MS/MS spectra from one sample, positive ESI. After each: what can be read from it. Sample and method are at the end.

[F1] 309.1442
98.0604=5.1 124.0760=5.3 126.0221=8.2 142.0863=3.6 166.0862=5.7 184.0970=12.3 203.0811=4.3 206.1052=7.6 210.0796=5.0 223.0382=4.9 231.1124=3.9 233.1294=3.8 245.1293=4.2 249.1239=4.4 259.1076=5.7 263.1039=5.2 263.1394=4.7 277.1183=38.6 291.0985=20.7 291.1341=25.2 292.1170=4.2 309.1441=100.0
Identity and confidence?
Composition C15H21N2O5+; not identified further. Estimated probability 0.94. tR 2.4 min.

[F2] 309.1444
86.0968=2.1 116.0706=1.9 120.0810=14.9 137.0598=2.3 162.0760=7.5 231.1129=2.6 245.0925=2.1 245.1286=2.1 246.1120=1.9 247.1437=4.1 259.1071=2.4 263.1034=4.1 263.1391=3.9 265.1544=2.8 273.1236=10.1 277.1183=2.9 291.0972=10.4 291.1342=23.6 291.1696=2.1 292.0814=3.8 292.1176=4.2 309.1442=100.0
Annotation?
Assigned ions: 292.1176 C15H18NO5+, 291.1342 C15H19N2O4+, 273.1236 C15H17N2O3+, 263.1034 C13H15N2O4+, 162.0760 C6H12NO4+, 120.0810 C8H10N+. Ion C15H21N2O5+, likely [M+H]+ of C15H20N2O5; structure open. Likely class: Carboxylic acids and derivatives. Estimated probability 0.95. tR 2.1 min.

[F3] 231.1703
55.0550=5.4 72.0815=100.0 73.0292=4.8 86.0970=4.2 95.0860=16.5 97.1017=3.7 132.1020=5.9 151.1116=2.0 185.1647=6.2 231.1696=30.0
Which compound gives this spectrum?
Fragments: 95.0860 C7H11+, 72.0815 C4H10N+. Ion C11H23N2O3+, likely [M+H]+ of C11H22N2O3; structure open. Likely class: Carboxylic acids and derivatives. Estimated probability 0.98. tR 1.9 min.
Candidates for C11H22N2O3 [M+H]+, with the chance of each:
- Valylleucine, CC(C)CC(NC(=O)C(N)C(C)C)C(=O)O (8%)
- ValylIsoleucine, CCC(C)C(NC(=O)C(N)C(C)C)C(=O)O (5%)
- none of these (87%)

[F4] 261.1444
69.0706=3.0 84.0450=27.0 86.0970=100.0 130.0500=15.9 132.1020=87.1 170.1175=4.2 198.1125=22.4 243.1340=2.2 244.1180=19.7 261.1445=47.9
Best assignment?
Losses: H3N (ammonia) to 244.1180. Diagnostic: 86.0970 leucine/isoleucine immonium. [M+H]+, C11H20N2O5, CC(C)CC(N=C(O)CCC(N)C(=O)O)C(=O)O, gamma-Glutamylleucine [level 2] A positional isomer or stereoisomer could give the same spectrum. Compound class: Organic acids and derivatives / Carboxylic acids and derivatives. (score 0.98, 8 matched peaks). tR 2.5 min.

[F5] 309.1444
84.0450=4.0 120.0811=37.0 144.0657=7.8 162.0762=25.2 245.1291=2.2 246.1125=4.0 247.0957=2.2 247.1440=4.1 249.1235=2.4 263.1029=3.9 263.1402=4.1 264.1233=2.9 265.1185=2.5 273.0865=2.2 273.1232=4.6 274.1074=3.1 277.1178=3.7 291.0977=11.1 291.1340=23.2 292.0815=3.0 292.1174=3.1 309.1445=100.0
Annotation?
Ion C15H21N2O5+, likely [M+H]+ of C15H20N2O5; structure open. Likely class: Carboxylic acids and derivatives. Estimated probability 0.95. tR 2.3 min.

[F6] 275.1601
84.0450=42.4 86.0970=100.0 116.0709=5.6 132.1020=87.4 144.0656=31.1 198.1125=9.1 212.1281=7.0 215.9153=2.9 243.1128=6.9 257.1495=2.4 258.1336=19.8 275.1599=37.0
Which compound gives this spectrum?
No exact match. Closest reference: gamma-Glutamylleucine, CC(C)CC(N=C(O)CCC(N)C(=O)O)C(=O)O ([M+H]+ 261.1445), shifted by +14.0157 (+CH2). That gives C12H22N2O5 ([M+H]+). Likely change: one more CH2 (methylated form or homolog). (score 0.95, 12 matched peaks). tR 2.3 min.

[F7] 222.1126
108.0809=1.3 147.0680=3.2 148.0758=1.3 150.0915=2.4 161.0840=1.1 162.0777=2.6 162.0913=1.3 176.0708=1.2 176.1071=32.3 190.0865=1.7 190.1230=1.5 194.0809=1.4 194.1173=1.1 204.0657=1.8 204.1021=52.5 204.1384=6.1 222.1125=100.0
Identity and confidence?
Ion C12H16NO3+, likely [M+H]+ of C12H15NO3; structure open. Estimated probability 0.91. tR 2.3 min.

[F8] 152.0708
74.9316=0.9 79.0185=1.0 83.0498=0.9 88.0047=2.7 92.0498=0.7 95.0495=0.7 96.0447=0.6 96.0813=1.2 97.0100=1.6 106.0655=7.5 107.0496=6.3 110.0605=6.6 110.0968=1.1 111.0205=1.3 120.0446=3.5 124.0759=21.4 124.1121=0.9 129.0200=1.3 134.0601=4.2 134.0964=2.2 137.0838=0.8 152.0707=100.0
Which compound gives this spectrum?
Composition C8H10NO2+; not identified further. Estimated probability 0.99. tR 1.9 min.

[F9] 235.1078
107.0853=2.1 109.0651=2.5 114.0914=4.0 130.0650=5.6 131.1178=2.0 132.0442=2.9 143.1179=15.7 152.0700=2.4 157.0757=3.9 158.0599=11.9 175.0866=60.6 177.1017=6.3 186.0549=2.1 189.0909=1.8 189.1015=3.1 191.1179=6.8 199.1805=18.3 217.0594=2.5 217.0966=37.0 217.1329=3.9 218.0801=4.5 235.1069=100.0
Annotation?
Composition C12H15N2O3+; not identified further. Estimated probability 0.99. tR 1.9 min.

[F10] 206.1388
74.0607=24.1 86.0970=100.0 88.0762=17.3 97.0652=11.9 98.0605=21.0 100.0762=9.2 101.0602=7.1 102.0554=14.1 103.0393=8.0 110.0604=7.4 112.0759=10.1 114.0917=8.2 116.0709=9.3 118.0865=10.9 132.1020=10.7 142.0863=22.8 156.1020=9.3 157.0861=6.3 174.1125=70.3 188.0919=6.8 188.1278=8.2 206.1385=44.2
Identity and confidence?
Main product ions: 174.1125 C8H16NO3+, 142.0863 C7H12NO2+, 86.0970 C5H12N+, 74.0607 C3H8NO+. Composition C9H20NO4+; not identified further. Estimated probability 1.00. tR 0.9 min.

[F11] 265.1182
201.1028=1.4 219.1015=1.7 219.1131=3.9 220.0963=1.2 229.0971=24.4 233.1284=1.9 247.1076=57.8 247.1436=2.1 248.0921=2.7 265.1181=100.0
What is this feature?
Assigned ions: 248.0921 C13H14NO4+, 247.1076 C13H15N2O3+, 229.0971 C13H13N2O2+, 219.1131 C12H15N2O2+. Ion C13H17N2O4+, likely [M+H]+ of C13H16N2O4; structure open. Estimated probability 0.72. tR 2.5 min.

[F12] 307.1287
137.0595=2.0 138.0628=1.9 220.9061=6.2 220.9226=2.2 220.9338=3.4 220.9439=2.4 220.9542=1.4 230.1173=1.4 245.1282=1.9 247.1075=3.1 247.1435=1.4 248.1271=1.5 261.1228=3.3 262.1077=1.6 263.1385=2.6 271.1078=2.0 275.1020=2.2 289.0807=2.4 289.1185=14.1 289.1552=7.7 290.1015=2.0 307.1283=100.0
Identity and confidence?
Composition C15H19N2O5+; not identified further. Estimated probability 0.91. tR 2.0 min.

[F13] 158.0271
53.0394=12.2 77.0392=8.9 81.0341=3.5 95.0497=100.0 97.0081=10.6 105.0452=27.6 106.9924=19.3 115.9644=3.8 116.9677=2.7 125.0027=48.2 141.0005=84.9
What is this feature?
Assigned ions: 141.0005 C6H5O2S+, 95.0497 C6H7O+, 77.0392 C6H5+, 53.0394 C4H5+. Composition C6H8NO2S+; not identified further. Likely class: Benzene and substituted derivatives. Estimated probability 1.00. tR 0.5 min.

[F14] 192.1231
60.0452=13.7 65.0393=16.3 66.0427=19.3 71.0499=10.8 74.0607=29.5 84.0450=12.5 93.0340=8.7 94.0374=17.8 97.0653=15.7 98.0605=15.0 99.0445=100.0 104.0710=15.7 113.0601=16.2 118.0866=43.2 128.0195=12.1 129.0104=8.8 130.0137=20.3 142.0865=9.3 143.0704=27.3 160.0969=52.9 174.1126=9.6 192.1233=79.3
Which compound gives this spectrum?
Peaks explained: 160.0969 C7H14NO3+, 118.0866 C5H12NO2+, 99.0445 C5H7O2+, 74.0607 C3H8NO+. Composition C8H18NO4+; not identified further. Estimated probability 1.00. tR 0.8 min.

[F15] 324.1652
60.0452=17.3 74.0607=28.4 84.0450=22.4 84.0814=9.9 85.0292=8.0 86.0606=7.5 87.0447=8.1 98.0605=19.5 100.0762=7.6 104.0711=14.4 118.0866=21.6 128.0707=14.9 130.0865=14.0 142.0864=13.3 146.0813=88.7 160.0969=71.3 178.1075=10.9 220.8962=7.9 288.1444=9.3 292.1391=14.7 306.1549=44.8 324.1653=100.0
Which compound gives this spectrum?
Composition C13H26NO8+; not identified further. Estimated probability 0.98. tR 0.7 min.

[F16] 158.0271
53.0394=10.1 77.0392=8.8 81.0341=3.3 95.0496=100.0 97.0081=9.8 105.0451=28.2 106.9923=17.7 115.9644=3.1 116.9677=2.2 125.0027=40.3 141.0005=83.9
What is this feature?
Fragments: 141.0005 C6H5O2S+, 95.0496 C6H7O+, 77.0392 C6H5+, 53.0394 C4H5+. Composition C6H8NO2S+; not identified further. Likely class: Benzene and substituted derivatives. Estimated probability 1.00. tR 0.2 min.

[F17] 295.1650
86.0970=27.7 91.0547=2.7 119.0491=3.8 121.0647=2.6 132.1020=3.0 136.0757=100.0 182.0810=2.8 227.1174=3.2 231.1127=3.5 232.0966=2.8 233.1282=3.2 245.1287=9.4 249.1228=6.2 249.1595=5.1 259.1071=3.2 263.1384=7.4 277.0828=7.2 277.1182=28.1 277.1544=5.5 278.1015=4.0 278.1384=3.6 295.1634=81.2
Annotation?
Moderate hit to H-Tyr-Leu-OH, CC(C)CC(NC(=O)C(N)Cc1ccc(O)cc1)C(=O)O; C15H22N2O4 as [M+H]+. The formula is firmer than the structure. Alternative with the same formula: H-Tyr-Ile-OH (CCC(C)C(NC(=O)C(N)Cc1ccc(O)cc1)C(=O)O). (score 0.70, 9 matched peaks). tR 2.1 min.

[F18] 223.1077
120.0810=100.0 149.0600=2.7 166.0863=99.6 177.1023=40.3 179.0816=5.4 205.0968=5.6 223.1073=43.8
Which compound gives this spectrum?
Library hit: Glycyl-L-phenylalanine; C11H14N2O3; [M+H]+; NCC(=O)NC(Cc1ccccc1)C(=O)O. Stereochemistry is not determined. Belongs to Organic acids and derivatives / Carboxylic acids and derivatives. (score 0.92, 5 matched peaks). tR 1.8 min.

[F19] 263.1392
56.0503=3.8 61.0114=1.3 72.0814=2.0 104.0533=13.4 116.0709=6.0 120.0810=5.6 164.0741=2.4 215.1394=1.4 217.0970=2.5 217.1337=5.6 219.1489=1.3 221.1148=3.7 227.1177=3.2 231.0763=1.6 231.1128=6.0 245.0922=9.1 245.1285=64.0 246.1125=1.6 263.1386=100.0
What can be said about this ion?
Peaks explained: 245.1285 C14H17N2O2+, 231.1128 C13H15N2O2+. Ion C14H19N2O3+, likely [M+H]+ of C14H18N2O3; structure open. Estimated probability 0.73. tR 2.2 min.

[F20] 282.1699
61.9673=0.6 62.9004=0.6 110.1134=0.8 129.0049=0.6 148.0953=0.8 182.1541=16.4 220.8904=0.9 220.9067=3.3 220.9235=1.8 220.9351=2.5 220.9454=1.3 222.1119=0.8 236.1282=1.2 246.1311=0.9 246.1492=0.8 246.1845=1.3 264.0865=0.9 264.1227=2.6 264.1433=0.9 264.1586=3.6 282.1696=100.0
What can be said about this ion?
Composition C15H24NO4+; not identified further. Estimated probability 0.97. tR 1.9 min.

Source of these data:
Source given for the study: environmental samples
Method: laboratory 8
Material: algae extract 45% in marine DOM
Extract: PPL solid-phase extraction
Study: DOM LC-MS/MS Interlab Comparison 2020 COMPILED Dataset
